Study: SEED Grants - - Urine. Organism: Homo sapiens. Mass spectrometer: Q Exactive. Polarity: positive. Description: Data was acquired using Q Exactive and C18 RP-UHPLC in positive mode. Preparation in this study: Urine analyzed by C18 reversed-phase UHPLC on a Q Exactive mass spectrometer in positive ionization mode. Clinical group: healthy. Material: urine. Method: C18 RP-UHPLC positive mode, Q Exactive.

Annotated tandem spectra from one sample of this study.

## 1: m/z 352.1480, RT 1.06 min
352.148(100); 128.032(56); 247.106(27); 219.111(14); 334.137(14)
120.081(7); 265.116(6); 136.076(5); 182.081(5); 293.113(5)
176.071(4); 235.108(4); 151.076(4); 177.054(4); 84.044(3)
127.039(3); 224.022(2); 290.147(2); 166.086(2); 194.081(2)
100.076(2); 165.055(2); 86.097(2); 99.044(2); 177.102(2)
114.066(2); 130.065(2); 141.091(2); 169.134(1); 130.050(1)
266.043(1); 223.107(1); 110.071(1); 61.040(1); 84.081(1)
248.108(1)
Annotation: Ion C14H23N3NaO6+, likely [M+Na]+ of C14H23N3O6; structure open. Estimated probability 0.92.
Fragment ions: 84.044 C4H6NO+ | 120.081 C8H10N+ | 127.039 C6H7O3+ | 128.032 C3H7NNaO3+ | 136.076 C8H10NO+ | 151.076 C9H11O2+ | 176.071 C10H10NO2+ | 182.081 C9H12NO3+ | 219.111 C10H16N2NaO2+ | 235.108 C12H15N2O3+ | 247.106 C11H16N2NaO3+ | 265.116 C11H18N2NaO4+ (C3H5NO2 lost) | 290.147 C13H21N3NaO3+ (CH2O3 lost) | 293.113 C14H17N2O5+ (H6NNaO lost) | 334.137 C14H21N3NaO5+ (H2O lost) | 352.148 C14H23N3NaO6+ (precursor)

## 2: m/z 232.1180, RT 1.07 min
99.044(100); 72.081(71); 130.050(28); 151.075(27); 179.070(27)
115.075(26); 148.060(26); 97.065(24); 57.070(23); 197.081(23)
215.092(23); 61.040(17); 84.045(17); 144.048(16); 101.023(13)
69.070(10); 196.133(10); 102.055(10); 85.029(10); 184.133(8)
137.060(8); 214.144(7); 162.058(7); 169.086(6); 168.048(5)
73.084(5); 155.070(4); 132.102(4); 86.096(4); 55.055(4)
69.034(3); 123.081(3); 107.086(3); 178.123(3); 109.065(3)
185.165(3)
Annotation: Composition C10H18NO5+; not identified further. Estimated probability 1.00.
Fragment ions: 57.070 C4H9+ | 69.070 C5H9+ | 85.029 C4H5O2+ | 97.065 C6H9O+ | 99.044 C5H7O2+ | 101.023 C4H5O3+ | 115.075 C6H11O2+ | 137.060 C8H9O2+ (C2H9NO3 lost) | 151.075 C9H11O2+ (CH7NO3 lost) | 155.070 C8H11O3+ (C2H7NO2 lost) | 169.086 C9H13O3+ (CH5NO2 lost) | 179.070 C10H11O3+ (2 H2O + NH3 lost) | 197.081 C10H13O4+ (H2O + NH3 lost) | 215.092 C10H15O5+ (NH3 lost)

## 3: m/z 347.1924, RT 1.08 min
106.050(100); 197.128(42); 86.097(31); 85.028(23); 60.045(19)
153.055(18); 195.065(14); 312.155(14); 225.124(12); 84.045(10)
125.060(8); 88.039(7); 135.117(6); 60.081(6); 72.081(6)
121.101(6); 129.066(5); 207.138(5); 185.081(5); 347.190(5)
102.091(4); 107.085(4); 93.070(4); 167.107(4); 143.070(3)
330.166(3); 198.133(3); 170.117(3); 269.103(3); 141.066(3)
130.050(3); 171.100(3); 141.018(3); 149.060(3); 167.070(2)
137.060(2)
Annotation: Ion C14H27N4O6+, likely [M+NH4]+ of C14H23N3O6; structure open. Estimated probability 0.97.
Possible structures (probability): Gln-Ile-Ser, CCC(C)C(NC(=O)C(N)CCC(N)=O)C(=O)NC(CO)C(=O)O as [M+H]+ (5%) | Gln-Leu-Ser, CC(C)CC(NC(=O)C(N)CCC(N)=O)C(=O)NC(CO)C(=O)O as [M+H]+ (5%) | CC(C)CC(NC(=O)C1CCC(=O)N1)C(=O)NC(CO)C(=O)O as [M+NH4]+ (in silico) (4%) | other (86%)
Fragment ions: 60.045 C2H6NO+ | 60.081 C3H10N+ | 72.081 C4H10N+ | 84.045 C4H6NO+ | 85.028 C4H5O2+ | 86.097 C5H12N+ | 88.039 C3H6NO2+ | 106.050 C3H8NO3+ | 121.101 C9H13+ | 125.060 C7H9O2+ | 129.066 C5H9N2O2+ | 135.117 C10H15+ | 153.055 C8H9O3+ | 185.081 C9H13O4+ | 197.128 C10H17N2O2+ | 225.124 C11H17N2O3+ | 312.155 C14H22N3O5+ (H2O + NH3 lost) | 347.190 C14H27N4O6+ (precursor)

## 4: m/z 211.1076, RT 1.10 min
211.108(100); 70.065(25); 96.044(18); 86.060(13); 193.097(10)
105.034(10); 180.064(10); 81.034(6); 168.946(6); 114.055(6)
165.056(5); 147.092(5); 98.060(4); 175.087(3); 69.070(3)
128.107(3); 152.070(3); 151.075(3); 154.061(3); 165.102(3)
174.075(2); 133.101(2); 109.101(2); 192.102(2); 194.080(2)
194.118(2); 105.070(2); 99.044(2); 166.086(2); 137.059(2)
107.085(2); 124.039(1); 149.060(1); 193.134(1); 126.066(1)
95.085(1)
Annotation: Ion C10H15N2O3+, likely [M+H]+ of C10H14N2O3; structure open. Likely class: Carboxylic acids and derivatives. Estimated probability 0.91.
Fragment ions: 69.070 C5H9+ | 70.065 C4H8N+ | 81.034 C5H5O+ | 86.060 C4H8NO+ | 95.085 C7H11+ | 96.044 C5H6NO+ | 98.060 C5H8NO+ | 99.044 C5H7O2+ | 105.034 C7H5O+ | 105.070 C8H9+ | 107.085 C8H11+ | 109.101 C8H13+ | 114.055 C5H8NO2+ (C5H7NO lost) | 124.039 C6H6NO2+ (C4H9NO lost) | 128.107 C7H14NO+ (C3HNO2 lost) | 137.059 C8H9O2+ (C2H6N2O lost) | 147.092 C9H11N2+ (CH2O2 + H2O lost) | 149.060 C9H9O2+ (CH6N2O lost) | 151.075 C9H11O2+ (CH4N2O lost) | 152.070 C8H10NO2+ (C2H5NO lost) | 165.102 C9H13N2O+ (CH2O2 lost) | 166.086 C9H12NO2+ (CH3NO lost) | 175.087 C10H11N2O+ (2 H2O lost) | 193.097 C10H13N2O2+ (H2O lost) | 194.080 C10H12NO3+ (NH3 lost) | 211.108 C10H15N2O3+ (precursor)

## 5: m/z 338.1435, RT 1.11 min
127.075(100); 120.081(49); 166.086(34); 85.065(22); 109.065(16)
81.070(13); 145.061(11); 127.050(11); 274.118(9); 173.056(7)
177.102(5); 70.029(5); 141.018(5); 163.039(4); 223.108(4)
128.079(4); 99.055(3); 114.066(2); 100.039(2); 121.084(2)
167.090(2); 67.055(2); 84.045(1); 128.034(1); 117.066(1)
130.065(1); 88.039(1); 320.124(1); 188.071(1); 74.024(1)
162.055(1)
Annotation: Composition C13H24NO9+; not identified further. Estimated probability 0.95.
Fragment ions: 81.070 C6H9+ | 85.065 C5H9O+ | 109.065 C7H9O+ | 127.075 C7H11O2+ | 141.018 C6H5O4+ | 163.039 C9H7O3+ | 166.086 C9H12NO2+

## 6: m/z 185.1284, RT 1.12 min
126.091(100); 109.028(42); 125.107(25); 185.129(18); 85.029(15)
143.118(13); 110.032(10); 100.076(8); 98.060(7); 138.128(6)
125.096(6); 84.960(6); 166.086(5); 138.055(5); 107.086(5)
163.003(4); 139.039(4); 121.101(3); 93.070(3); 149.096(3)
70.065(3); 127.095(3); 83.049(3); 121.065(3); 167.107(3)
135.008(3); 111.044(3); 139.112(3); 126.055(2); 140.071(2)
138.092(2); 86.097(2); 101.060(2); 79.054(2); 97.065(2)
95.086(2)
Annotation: Ion C9H17N2O2+, likely [M+H]+ of C9H16N2O2; structure open. Estimated probability 0.91.
Possible structures for C9H16N2O2 [M+H]+ (probability): N-[3-(2-oxopyrrolidin-1-yl)propyl]acetamide, CC(=O)NCCCN1CCCC1=O (48%) | other (52%)
Fragment ions: 85.029 C4H5O2+ | 98.060 C5H8NO+ (C4H9NO lost) | 100.076 C5H10NO+ (C4H7NO lost) | 107.086 C8H11+ (CH6N2O2 lost) | 125.096 C8H13O+ (CH4N2O lost) | 125.107 C7H13N2+ (C2H4O2 lost) | 126.091 C7H12NO+ (C2H5NO lost) | 143.118 C7H15N2O+ (C2H2O lost) | 185.129 C9H17N2O2+ (precursor)

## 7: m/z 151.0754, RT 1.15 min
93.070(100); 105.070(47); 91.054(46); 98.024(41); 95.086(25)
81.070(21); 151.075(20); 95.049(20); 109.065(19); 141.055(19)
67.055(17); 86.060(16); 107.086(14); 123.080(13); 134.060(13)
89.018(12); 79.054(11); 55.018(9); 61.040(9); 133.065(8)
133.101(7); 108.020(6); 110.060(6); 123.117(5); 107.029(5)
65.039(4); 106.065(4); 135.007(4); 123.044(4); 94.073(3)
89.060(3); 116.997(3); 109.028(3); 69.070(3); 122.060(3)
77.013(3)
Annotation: Composition C9H11O2+; not identified further. Estimated probability 1.00.
Fragment ions: 55.018 C3H3O+ (C6H8O lost) | 65.039 C5H5+ (C4H6O2 lost) | 67.055 C5H7+ (C4H4O2 lost) | 79.054 C6H7+ (C3H4O2 lost) | 81.070 C6H9+ (C3H2O2 lost) | 91.054 C7H7+ (C2H4O2 lost) | 93.070 C7H9+ (C2H2O2 lost) | 95.049 C6H7O+ (C3H4O lost) | 95.086 C7H11+ (C2O2 lost) | 105.070 C8H9+ (CH2O2 lost) | 107.086 C8H11+ (CO2 lost) | 109.065 C7H9O+ (C2H2O lost) | 123.080 C8H11O+ (CO lost) | 133.065 C9H9O+ (H2O lost) | 151.075 C9H11O2+ (precursor)

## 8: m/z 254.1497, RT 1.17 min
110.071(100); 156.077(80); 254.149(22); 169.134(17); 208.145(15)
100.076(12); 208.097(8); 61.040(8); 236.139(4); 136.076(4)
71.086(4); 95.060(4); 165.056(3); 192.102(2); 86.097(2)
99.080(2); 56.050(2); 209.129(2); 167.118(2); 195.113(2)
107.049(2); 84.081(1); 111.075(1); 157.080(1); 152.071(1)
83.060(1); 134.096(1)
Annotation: Level 2: C12H19N3O3 | [M+H]+ | CCCCCC(=O)NC(Cc1c[nH]cn1)C(=O)O.
Fragment ions: 56.050 C3H6N+ | 71.086 C5H11+ | 83.060 C4H7N2+ | 84.081 C5H10N+ | 86.097 C5H12N+ | 95.060 C5H7N2+ | 99.080 C6H11O+ | 100.076 C5H10NO+ | 107.049 C7H7O+ | 110.071 C5H8N3+ histidine immonium | 134.096 C9H12N+ | 136.076 C8H10NO+ | 152.071 C8H10NO2+ | 156.077 C6H10N3O2+ (C6H10O lost) | 167.118 C9H15N2O+ (C3H5NO2 lost) | 169.134 C9H17N2O+ (C3H3NO2 lost) | 192.102 C11H14NO2+ (CH6N2O lost) | 195.113 C10H15N2O2+ (C2H5NO lost) | 208.097 C11H14NO3+ (CH6N2 lost) | 208.145 C11H18N3O+ (CH2O2 lost) | 209.129 C11H17N2O2+ (CH3NO lost) | 236.139 C12H18N3O2+ (H2O lost) | 254.149 C12H20N3O3+ (precursor)

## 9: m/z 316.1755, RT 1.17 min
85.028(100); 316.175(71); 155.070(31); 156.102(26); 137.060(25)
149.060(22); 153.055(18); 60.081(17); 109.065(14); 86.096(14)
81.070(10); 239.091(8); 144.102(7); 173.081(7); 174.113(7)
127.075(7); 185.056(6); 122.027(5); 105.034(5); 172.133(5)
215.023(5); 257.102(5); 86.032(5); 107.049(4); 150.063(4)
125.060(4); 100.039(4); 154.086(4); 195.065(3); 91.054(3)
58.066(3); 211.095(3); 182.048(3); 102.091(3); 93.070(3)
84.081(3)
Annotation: Level 3: CAR 8:2;O2 | C15H25NO6 | [M+H]+. The places of the oxygens and of any double bond are not determined.
Fragment ions: 60.081 C3H10N+ | 81.070 C6H9+ | 85.028 C4H5O2+ | 86.096 C5H12N+ | 105.034 C7H5O+ | 107.049 C7H7O+ | 109.065 C7H9O+ | 125.060 C7H9O2+ | 127.075 C7H11O2+ | 137.060 C8H9O2+ | 144.102 C7H14NO2+ | 149.060 C9H9O2+ | 153.055 C8H9O3+ | 155.070 C8H11O3+ | 156.102 C8H14NO2+ | 172.133 C9H18NO2+ | 173.081 C8H13O4+ | 174.113 C8H16NO3+ | 239.091 C12H15O5+ (C3H11NO lost) | 257.102 C12H17O6+ (C3H9N lost) | 316.175 C15H26NO6+ (precursor)

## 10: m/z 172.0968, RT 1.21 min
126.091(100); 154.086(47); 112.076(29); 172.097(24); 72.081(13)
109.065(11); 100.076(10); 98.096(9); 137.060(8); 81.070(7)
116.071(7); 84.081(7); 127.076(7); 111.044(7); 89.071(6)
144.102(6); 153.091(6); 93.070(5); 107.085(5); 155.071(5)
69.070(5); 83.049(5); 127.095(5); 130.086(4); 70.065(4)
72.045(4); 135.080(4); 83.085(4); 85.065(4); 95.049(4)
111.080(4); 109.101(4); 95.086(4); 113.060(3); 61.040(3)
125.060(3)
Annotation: Ion C8H14NO3+, likely [M+H]+ of C8H13NO3; structure open. Estimated probability 0.84.
Fragment ions: 69.070 C5H9+ | 70.065 C4H8N+ | 72.045 C3H6NO+ | 72.081 C4H10N+ | 81.070 C6H9+ (C2H5NO3 lost) | 83.049 C5H7O+ (C3H7NO2 lost) | 83.085 C6H11+ (C2H3NO3 lost) | 84.081 C5H10N+ (C3H4O3 lost) | 93.070 C7H9+ (CH5NO3 lost) | 98.096 C6H12N+ (C2H2O3 lost) | 100.076 C5H10NO+ (C3H4O2 lost) | 109.065 C7H9O+ (CH5NO2 lost) | 111.044 C6H7O2+ (C2H7NO lost) | 112.076 C6H10NO+ (C2H4O2 lost) | 116.071 C5H10NO2+ (C3H4O lost) | 126.091 C7H12NO+ (CH2O2 lost) | 127.076 C7H11O2+ (CH3NO lost) | 130.086 C6H12NO2+ (C2H2O lost) | 137.060 C8H9O2+ (H2O + NH3 lost) | 144.102 C7H14NO2+ (CO lost) | 154.086 C8H12NO2+ (H2O lost) | 155.071 C8H11O3+ (NH3 lost) | 172.097 C8H14NO3+ (precursor)

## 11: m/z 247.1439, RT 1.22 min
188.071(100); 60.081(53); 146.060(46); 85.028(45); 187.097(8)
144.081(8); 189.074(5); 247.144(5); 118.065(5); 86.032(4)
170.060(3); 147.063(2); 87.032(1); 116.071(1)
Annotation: C14H18N2O2, seen as [M+H]+. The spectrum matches Hypaphorine, C(Cc1c[nH]c2ccccc12)(C(=O)[O-])[N+](C)(C)C (MSI level 2). (Organic acids and derivatives / Carboxylic acids and derivatives).
Fragment ions: 60.081 C3H10N+ protonated trimethylamine | 118.065 C8H8N+ | 144.081 C10H10N+ | 146.060 C9H8NO+ | 170.060 C11H8NO+ (C3H11NO lost) | 188.071 C11H10NO2+ (C3H9N lost) | 247.144 C14H19N2O2+ (precursor)

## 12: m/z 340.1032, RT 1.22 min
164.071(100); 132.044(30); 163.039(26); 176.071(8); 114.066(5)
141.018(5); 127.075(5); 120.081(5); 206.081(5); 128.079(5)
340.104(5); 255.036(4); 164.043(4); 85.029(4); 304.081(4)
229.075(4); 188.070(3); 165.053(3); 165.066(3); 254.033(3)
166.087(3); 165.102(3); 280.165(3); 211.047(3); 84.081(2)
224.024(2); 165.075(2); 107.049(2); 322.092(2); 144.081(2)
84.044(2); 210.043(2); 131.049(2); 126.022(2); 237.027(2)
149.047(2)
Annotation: Ion C15H18NO8+, likely [M+H]+ of C15H17NO8; structure open. Estimated probability 0.97.
Fragment ions: 120.081 C8H10N+ | 127.075 C7H11O2+ | 132.044 C8H6NO+ | 141.018 C6H5O4+ | 163.039 C9H7O3+ | 164.071 C9H10NO2+ | 176.071 C10H10NO2+ | 206.081 C11H12NO3+ | 340.104 C15H18NO8+ (precursor)

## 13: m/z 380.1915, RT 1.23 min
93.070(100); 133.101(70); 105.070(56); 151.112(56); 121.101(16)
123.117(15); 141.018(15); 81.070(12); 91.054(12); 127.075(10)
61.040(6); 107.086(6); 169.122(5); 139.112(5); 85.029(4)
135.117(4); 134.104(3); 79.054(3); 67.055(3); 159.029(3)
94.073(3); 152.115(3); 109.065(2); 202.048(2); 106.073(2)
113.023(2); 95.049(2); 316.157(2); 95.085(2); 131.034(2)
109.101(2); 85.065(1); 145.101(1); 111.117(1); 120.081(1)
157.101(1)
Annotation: Ion C16H30NO9+, likely [M+NH4]+ of C16H26O9; structure open. Estimated probability 0.95.
Fragment ions: 81.070 C6H9+ | 85.029 C4H5O2+ | 91.054 C7H7+ | 93.070 C7H9+ | 105.070 C8H9+ | 107.086 C8H11+ | 121.101 C9H13+ | 123.117 C9H15+ | 127.075 C7H11O2+ | 133.101 C10H13+ | 139.112 C9H15O+ | 141.018 C6H5O4+ | 151.112 C10H15O+ | 169.122 C10H17O2+

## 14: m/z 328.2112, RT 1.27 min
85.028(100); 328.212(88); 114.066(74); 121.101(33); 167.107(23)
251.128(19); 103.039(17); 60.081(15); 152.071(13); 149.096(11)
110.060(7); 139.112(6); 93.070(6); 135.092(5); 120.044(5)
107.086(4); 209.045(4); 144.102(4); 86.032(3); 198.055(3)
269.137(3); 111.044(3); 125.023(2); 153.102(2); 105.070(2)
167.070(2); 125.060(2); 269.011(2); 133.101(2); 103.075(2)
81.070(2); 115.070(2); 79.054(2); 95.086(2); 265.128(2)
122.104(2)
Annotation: Level 3: CAR 10:2;O | C17H29NO5 | [M+H]+.
Fragment ions: 60.081 C3H10N+ | 85.028 C4H5O2+ | 93.070 C7H9+ | 103.039 C4H7O3+ | 110.060 C6H8NO+ | 120.044 C7H6NO+ | 121.101 C9H13+ | 139.112 C9H15O+ | 149.096 C10H13O+ | 152.071 C8H10NO2+ | 167.107 C10H15O2+ | 251.128 C14H19O4+ (C3H11NO lost) | 328.212 C17H30NO5+ (precursor)

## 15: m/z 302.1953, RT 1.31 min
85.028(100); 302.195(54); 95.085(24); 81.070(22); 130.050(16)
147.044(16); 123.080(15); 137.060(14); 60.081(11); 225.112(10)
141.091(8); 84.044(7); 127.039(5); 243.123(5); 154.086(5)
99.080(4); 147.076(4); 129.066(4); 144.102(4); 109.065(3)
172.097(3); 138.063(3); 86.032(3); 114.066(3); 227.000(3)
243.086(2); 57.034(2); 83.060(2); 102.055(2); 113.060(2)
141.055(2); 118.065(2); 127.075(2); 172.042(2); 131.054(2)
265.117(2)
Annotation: CAR 8:1;O, C15H27NO5, [M+H]+; acylcarnitine by its class-specific fragments.
Fragment ions: 60.081 C3H10N+ | 81.070 C6H9+ | 84.044 C4H6NO+ | 85.028 C4H5O2+ | 95.085 C7H11+ | 99.080 C6H11O+ | 123.080 C8H11O+ | 127.039 C6H7O3+ | 130.050 C5H8NO3+ | 137.060 C8H9O2+ | 141.091 C8H13O2+ | 147.044 C9H7O2+ | 154.086 C8H12NO2+ | 225.112 C12H17O4+ (C3H11NO lost) | 243.123 C12H19O5+ (C3H9N lost) | 302.195 C15H28NO5+ (precursor)

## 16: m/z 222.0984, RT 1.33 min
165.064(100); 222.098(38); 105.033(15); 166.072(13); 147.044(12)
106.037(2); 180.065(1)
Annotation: Composition C9H12N5O2+; not identified further. Likely class: Pteridines and derivatives. Estimated probability 0.93.
Fragment ions: 165.064 C6H7N5O+• | 166.072 C6H8N5O+ (C3H4O lost) | 222.098 C9H12N5O2+ (precursor)

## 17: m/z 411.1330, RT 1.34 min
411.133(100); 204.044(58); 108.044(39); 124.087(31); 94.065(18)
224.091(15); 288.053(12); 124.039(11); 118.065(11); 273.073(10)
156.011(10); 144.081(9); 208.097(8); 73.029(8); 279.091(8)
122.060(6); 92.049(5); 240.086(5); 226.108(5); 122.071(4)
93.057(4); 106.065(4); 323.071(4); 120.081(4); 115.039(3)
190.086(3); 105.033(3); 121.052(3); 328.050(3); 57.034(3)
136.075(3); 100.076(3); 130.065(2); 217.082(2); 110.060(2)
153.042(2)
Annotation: Ion C17H23N4O6S+, likely [M+H]+ of C17H22N4O6S; structure open. Likely class: Benzene and substituted derivatives. Estimated probability 0.96.
Possible structures for C17H22N4O6S [M+H]+ (probability): Cc1cc(C)nc(NS(=O)(=O)c2ccc(NC3OCC(O)C(O)C3O)cc2)n1 (in silico) (22%) | other (78%)
Fragment ions: 57.034 C3H5O+ | 73.029 C3H5O2+ | 92.049 C6H6N+ | 94.065 C6H8N+ | 100.076 C5H10NO+ | 105.033 C7H5O+ | 106.065 C7H8N+ | 108.044 C6H6NO+ | 110.060 C6H8NO+ | 115.039 C5H7O3+ | 118.065 C8H8N+ | 120.081 C8H10N+ | 122.060 C7H8NO+ | 122.071 C6H8N3+ | 124.039 C6H6NO2+ | 124.087 C6H10N3+ | 130.065 C9H8N+ | 136.075 C8H10NO+ | 144.081 C10H10N+ | 156.011 C6H6NO2S+ | 190.086 C11H12NO2+ | 208.097 C11H14NO3+ | 217.082 C8H13N2O5+ | 224.091 C11H14NO4+ | 226.108 C11H16NO4+ | 240.086 C11H14NO5+ | 279.091 C12H15N4O2S+ | 288.053 C11H14NO6S+ | 323.071 C14H15N2O5S+ (C3H8N2O lost) | 411.133 C17H23N4O6S+ (precursor)

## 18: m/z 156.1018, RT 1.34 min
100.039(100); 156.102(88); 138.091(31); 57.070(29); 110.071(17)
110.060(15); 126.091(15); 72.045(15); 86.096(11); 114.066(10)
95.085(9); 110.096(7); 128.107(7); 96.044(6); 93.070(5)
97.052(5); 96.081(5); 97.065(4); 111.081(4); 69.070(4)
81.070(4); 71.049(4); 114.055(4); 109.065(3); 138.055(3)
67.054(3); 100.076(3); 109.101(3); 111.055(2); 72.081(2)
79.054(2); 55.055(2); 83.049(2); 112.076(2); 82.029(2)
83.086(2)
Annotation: Composition C8H14NO2+; not identified further. Estimated probability 1.00.
Fragment ions: 57.070 C4H9+ (C4H5NO2 lost) | 69.070 C5H9+ (C3H5NO2 lost) | 72.045 C3H6NO+ (C5H8O lost) | 81.070 C6H9+ (C2H5NO2 lost) | 86.096 C5H12N+ (C3H2O2 lost) | 93.070 C7H9+ (CH5NO2 lost) | 95.085 C7H11+ (CH3NO2 lost) | 96.044 C5H6NO+ (C3H8O lost) | 96.081 C6H10N+ (C2H4O2 lost) | 97.065 C6H9O+ (C2H5NO lost) | 100.039 C4H6NO2+ (C4H8 lost) | 110.060 C6H8NO+ (C2H6O lost) | 110.096 C7H12N+ (CH2O2 lost) | 111.081 C7H11O+ (CH3NO lost) | 126.091 C7H12NO+ (CH2O lost) | 128.107 C7H14NO+ (CO lost) | 138.091 C8H12NO+ (H2O lost) | 156.102 C8H14NO2+ (precursor)
